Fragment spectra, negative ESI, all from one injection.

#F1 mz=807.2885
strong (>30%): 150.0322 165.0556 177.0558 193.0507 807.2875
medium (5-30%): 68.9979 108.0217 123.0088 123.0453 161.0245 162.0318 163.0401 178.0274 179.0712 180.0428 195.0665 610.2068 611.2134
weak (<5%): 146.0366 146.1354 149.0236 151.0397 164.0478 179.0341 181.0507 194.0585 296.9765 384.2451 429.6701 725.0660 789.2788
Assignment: Unassigned. CE 27.5.

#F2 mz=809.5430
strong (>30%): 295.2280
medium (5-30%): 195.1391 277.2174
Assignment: Unknown. CE 27.5.

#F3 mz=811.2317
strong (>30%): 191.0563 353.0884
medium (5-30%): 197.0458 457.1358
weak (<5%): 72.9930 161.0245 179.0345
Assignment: No annotation. CE 27.5.

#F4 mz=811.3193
strong (>30%): 150.0322 [C8H6O3-•] 165.0557 [C9H9O3-] 195.0664 [C10H11O4-] 811.3170 [C42H51O16- precursor]
medium (5-30%): 149.0244 [C8H5O3-] 180.0430 [C9H8O4-•] 389.1616 [C21H25O7-] 585.2375 615.2452 [C32H39O12- loss of C10H12O4]
weak (<5%): 122.0373 164.0478 193.0504 [C10H9O4-] 208.0742 359.1508 763.2974 [C41H47O14- loss of CH4O2]
Assignment: Ion C42H51O16-, likely [M-H]- of C42H52O16; structure open. CE 27.5.

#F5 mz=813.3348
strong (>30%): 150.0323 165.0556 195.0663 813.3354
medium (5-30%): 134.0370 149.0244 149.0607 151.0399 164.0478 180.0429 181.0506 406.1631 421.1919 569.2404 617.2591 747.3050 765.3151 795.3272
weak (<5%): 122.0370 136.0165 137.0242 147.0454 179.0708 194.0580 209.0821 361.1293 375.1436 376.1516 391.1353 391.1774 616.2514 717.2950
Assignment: Unknown. CE 27.5.

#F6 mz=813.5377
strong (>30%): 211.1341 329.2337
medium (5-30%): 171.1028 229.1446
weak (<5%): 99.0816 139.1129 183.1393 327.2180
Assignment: Unassigned. CE 27.5.

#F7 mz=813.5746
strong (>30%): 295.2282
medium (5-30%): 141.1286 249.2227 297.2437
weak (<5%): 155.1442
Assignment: Unknown. CE 27.5.

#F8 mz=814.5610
strong (>30%): 209.1548 [C13H21O2-] 277.2173 [C18H29O2-] 279.2331 [C18H31O2-] 295.2279 [C18H31O3-]
medium (5-30%): 504.3090 [C25H47NO7P-] 814.5528 [C44H81NO10P- precursor]
weak (<5%): 78.9592 98.0715 103.0512 110.0808 324.0639 [C14H15NO6P-] 379.1431 456.4348 784.6065
Assignment: Composition C44H81NO10P-; not identified further. Likely class: Glycerophospholipids. CE 27.5.

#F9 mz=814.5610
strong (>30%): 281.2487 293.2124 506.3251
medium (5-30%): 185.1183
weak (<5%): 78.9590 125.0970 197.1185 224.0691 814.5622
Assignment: Not annotated. CE 27.5.

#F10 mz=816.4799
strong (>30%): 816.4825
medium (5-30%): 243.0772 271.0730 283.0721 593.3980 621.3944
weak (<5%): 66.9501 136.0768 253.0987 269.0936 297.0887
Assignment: Unknown. CE 27.5.

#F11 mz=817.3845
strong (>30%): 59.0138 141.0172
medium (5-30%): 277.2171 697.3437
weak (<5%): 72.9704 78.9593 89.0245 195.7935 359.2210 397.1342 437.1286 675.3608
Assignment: No annotation. CE 27.5.

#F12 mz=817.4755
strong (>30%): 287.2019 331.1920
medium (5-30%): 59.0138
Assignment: No annotation. CE 27.5.

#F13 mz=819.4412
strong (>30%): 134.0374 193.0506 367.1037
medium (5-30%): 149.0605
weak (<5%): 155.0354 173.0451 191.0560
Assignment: No confident match or formula. CE 27.5.

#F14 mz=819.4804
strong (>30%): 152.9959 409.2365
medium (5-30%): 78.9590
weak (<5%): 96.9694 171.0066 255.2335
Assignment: Unknown. CE 27.5.

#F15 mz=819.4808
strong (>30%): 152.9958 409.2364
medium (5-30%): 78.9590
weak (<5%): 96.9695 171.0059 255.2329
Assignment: Unknown. CE 27.5.

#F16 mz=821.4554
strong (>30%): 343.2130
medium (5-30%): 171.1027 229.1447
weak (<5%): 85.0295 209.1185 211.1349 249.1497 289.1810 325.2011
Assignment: Not annotated. CE 27.5.

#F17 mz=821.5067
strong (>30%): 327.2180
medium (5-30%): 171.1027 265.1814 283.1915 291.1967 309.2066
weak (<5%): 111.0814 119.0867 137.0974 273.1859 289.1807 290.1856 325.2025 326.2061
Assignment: Not annotated. CE 27.5.

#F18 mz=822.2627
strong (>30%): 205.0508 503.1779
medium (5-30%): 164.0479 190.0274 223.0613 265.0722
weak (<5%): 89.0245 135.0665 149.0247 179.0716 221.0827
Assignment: No confident match or formula. CE 27.5.

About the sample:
Study organism: Coptis chinensis
Mass spectrometer: Q Exactive
Dataset: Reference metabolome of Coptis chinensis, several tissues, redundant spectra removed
